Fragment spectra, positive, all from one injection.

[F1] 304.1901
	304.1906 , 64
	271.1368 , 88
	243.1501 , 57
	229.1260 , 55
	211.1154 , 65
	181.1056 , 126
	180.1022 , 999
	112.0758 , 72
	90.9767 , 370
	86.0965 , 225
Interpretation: Main product ions: 180.1022 C10H14NO2+, 112.0758 C6H10NO+, 86.0965 C5H12N+. The ion is C18H26NO3+. (p = 0.99). It comes off at 4.1 min.

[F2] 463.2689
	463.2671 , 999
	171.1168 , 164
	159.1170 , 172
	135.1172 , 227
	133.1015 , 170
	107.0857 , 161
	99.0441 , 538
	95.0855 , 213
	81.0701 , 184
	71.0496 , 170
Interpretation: Peaks explained: 135.1172 C10H15+, 99.0441 C5H7O2+, 95.0855 C7H11+. The ion is C26H39O7+. (p = 0.93). It comes off at 4.1 min.

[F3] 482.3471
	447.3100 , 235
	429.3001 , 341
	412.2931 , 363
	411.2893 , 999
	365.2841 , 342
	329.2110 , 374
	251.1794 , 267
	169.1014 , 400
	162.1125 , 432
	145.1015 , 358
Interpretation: Peaks explained: 411.2893 C27H39O3+, 162.1125 C7H16NO3+. The ion is C27H48NO6+. Likely class: Steroids and steroid derivatives. (p = 0.99). It comes off at 4.2 min.

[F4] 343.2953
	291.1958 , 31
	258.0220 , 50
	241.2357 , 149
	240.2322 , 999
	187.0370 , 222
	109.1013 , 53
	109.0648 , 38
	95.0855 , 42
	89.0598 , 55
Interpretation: Main product ions: 240.2322 C15H30NO+, 109.1013 C8H13+, 95.0855 C7H11+. The ion is C19H39N2O3+. Likely class: Carboxylic acids and derivatives. (p = 1.00). It comes off at 4.3 min.

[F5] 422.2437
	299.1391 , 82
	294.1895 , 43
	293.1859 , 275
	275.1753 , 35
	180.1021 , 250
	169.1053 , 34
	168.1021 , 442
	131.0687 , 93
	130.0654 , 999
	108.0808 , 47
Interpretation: C25H32N3O3+; most likely C25H31N3O3 as [M+H]+. No structure assigned. (p = 0.90). It comes off at 4.3 min.

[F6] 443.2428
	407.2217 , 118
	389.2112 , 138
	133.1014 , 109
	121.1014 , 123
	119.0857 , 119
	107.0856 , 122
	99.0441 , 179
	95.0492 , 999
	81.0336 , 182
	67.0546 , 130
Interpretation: Fragments: 95.0492 C6H7O+, 81.0336 C5H5O+. The ion is C26H35O6+. (p = 1.00). It comes off at 4.3 min.

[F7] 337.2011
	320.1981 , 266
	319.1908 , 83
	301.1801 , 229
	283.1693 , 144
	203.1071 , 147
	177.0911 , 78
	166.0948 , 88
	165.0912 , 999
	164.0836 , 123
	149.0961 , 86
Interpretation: Fragments: 301.1801 C19H25O3+, 165.0912 C10H13O2+. The ion is C19H29O5+. (p = 0.99). It comes off at 4.3 min.

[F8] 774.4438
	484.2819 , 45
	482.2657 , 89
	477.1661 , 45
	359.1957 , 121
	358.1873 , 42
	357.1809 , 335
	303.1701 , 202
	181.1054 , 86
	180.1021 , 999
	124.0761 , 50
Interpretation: Unassigned. It comes off at 4.4 min.

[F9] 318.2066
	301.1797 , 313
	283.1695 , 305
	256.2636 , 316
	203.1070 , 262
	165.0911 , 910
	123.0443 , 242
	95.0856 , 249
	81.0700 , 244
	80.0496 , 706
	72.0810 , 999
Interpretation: Fragments: 301.1797 C19H25O3+, 283.1695 C19H23O2+, 203.1070 C13H15O2+, 165.0911 C10H13O2+. The ion is C19H28NO3+. (p = 0.98). It comes off at 4.4 min.

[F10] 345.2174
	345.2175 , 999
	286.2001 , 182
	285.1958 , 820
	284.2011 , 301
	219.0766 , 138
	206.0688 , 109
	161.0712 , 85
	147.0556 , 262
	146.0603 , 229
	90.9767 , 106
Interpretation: Assigned ions: 285.1958 C18H25N2O+, 284.2011 C19H26NO+, 147.0556 C8H7N2O+. C20H29N2O3+; most likely C20H28N2O3 as [M+H]+. No structure assigned. (p = 0.84). It comes off at 4.4 min.

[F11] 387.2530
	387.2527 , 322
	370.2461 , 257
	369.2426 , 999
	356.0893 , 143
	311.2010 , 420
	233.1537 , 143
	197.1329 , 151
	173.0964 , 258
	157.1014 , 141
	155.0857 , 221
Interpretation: Peaks explained: 369.2426 C24H33O3+, 311.2010 C21H27O2+, 173.0964 C12H13O+, 155.0857 C12H11+. The ion is C24H35O4+. Likely class: Steroids and steroid derivatives. (p = 1.00). It comes off at 4.4 min.

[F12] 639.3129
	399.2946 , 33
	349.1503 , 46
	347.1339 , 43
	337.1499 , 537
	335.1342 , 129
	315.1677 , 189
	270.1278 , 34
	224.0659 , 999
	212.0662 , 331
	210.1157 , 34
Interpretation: Unassigned. It comes off at 4.5 min.

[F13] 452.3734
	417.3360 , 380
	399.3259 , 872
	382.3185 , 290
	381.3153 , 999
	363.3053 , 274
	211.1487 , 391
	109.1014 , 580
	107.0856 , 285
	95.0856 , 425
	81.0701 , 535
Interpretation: Peaks explained: 399.3259 C27H43O2+, 381.3153 C27H41O+. The ion is C27H50NO4+. Likely class: Steroids and steroid derivatives. (p = 1.00). It comes off at 4.6 min.

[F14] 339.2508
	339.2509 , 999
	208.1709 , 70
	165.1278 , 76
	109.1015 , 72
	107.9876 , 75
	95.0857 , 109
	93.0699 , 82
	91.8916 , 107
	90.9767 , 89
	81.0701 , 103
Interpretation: C18H36NaO4+; most likely C18H36O4 as [M+Na]+. No structure assigned. Likely class: Fatty Acyls. This ion alone may not settle the call. (p = 0.93). It comes off at 4.6 min.

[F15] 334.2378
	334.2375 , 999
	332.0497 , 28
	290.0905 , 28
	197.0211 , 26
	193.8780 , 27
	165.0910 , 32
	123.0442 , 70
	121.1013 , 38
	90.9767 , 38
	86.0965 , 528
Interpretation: Peaks explained: 165.0910 C10H13O2+, 123.0442 C7H7O2+, 121.1013 C9H13+, 86.0965 C5H12N+. C20H32NO3+; most likely C20H31NO3 as [M+H]+. No structure assigned. Likely class: Piperidines. (p = 0.91). It comes off at 4.8 min.
Possible structures for C20H31NO3 [M+H]+ (probability): O=C(CCCCCCCCc1ccc(O)c(O)c1)N1CCCCC1 (in silico) (22%) | not listed (78%)

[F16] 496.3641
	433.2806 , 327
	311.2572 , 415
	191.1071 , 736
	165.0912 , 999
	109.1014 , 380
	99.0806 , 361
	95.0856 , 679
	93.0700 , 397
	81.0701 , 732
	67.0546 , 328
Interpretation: Main product ions: 191.1071 C12H15O2+, 165.0912 C10H13O2+, 95.0856 C7H11+, 81.0701 C6H9+. The ion is C28H50NO6+. (p = 0.98). It comes off at 4.9 min.

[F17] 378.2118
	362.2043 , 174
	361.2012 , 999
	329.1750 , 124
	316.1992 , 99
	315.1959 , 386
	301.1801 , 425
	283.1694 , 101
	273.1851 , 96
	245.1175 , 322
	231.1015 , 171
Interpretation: Unassigned. It comes off at 5.0 min.

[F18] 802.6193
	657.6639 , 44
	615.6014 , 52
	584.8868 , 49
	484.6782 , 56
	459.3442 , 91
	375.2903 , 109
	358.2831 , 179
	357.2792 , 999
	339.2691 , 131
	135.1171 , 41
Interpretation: The ion is C48H84NO8+. This ion alone may not settle the call. (p = 0.98). It comes off at 5.0 min.

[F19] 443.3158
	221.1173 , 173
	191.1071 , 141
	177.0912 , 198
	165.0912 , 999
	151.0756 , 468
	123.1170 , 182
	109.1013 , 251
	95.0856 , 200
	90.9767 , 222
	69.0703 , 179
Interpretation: Fragment formulas: 165.0912 C10H13O2+, 151.0756 C9H11O2+, 109.1013 C8H13+. The ion is C28H43O4+. Likely class: Prenol lipids. (p = 0.99). It comes off at 5.1 min.

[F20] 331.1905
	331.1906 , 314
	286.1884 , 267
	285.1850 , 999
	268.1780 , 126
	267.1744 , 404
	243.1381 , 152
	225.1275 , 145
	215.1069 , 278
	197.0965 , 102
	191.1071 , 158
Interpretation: Losses: CH2O2 (formic acid (or H2O + CO)) to 285.1850. Level 3: C20H26O4 | [M+H]+ | carnosol or isomer | CC(C)c1cc2c(c(O)c1O)C13CCCC(C)(C)C1CC2OC3=O. Belongs to Prenol lipids. It comes off at 5.1 min.

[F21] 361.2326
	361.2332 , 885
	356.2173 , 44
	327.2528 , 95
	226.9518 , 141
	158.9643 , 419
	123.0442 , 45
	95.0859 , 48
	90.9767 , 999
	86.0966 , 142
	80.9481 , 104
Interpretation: Unassigned. It comes off at 5.1 min.

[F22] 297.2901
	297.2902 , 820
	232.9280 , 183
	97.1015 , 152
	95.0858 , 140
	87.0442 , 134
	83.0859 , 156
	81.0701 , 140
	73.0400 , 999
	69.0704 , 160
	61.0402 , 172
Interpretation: C18H37N2O+; most likely C18H36N2O as [M+H]+. No structure assigned. (p = 0.91). It comes off at 5.1 min.
Possible structures for C18H36N2O [M+H]+ (probability): [(Z)-heptadec-8-enyl]urea, CCCCCCCCC=CCCCCCCCNC(N)=O (27%) | not listed (73%)

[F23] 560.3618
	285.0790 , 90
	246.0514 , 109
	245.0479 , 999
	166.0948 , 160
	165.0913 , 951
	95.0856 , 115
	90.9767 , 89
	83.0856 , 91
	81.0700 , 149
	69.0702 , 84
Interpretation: Assigned ions: 245.0479 C10H13O5S+, 165.0913 C10H13O2+. C29H54NO7S+; most likely C29H50O7S as [M+NH4]+. No structure assigned. Likely class: Prenol lipids. (p = 0.98). It comes off at 5.2 min.
Possible structures for C29H50O7S [M+NH4]+ (probability): Cc1c(C)c2c(c(C)c1OS(=O)(=O)O)CCC(C)(CCCC(C)CCCC(C)(O)CCCC(C)(C)O)O2 (in silico) (15%) | not listed (85%)

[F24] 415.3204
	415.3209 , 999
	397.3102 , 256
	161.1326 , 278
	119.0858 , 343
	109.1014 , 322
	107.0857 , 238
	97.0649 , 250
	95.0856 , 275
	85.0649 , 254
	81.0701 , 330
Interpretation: Assigned ions: 161.1326 C12H17+, 119.0858 C9H11+, 109.1014 C8H13+, 81.0701 C6H9+. Level 3: related to the [M+H-H2O]+ ion of cholestan-6-oxo-3,5-diol (LMST01010126), CC(C)CCCC(C)C1CCC2C3CC(=O)C4(O)CC(O)CCC4(C)C3CCC12C, with +O -H2 (+13.9793 Da). Ion formula C27H43O3+. The scaffold is a hypothesis. It comes off at 5.3 min.

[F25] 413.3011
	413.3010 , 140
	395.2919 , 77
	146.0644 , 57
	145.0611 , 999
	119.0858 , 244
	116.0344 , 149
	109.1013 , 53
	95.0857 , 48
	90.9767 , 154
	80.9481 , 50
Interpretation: The ion is C22H41N2O5+. This ion alone may not settle the call. (p = 0.98). It comes off at 5.4 min.

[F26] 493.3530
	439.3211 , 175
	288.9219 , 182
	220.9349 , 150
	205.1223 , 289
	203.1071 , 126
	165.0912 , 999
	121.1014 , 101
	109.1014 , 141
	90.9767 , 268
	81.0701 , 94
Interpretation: Fragments: 439.3211 C29H43O3+, 205.1223 C13H17O2+, 165.0912 C10H13O2+, 109.1014 C8H13+. C29H49O6+; most likely C29H48O6 as [M+H]+. No structure assigned. Likely class: Prenol lipids. (p = 0.93). It comes off at 5.4 min.

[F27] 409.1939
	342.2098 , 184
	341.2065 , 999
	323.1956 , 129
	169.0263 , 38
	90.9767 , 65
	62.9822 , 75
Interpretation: No confident match or formula. It comes off at 5.4 min.

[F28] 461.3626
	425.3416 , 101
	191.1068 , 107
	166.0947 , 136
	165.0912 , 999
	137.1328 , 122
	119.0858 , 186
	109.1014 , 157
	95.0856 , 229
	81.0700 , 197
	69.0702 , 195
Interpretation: Main product ions: 165.0912 C10H13O2+, 95.0856 C7H11+. The ion is C29H49O4+. Likely class: Prenol lipids. (p = 0.99). It comes off at 5.5 min.

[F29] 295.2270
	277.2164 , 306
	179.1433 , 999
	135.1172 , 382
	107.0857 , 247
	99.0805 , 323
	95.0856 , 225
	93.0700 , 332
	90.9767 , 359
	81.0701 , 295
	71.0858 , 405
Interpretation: The precursor loses H2O (water) to 277.2164. Lipid FA 18:3;O (C18H30O3, [M+H]+), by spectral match. Compound class: fatty acid. It comes off at 5.6 min.

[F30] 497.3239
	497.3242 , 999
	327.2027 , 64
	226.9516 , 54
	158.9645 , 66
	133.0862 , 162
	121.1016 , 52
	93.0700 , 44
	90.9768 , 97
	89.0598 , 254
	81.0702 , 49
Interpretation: The ion is C29H46NaO5+. This ion alone may not settle the call. (p = 0.94). It comes off at 5.6 min.

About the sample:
Organism or sample type: Homo sapiens
Acquired on: Q Exactive
Study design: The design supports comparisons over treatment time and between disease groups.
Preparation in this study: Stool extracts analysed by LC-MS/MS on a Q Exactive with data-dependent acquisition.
Sample metadata: material: feces; clinical group: inflammatory bowel disease; time: week 2
Study: Untargeted Metabolomics Samples UCSD
Tags: untargeted metabolomics, LCMS
MassIVE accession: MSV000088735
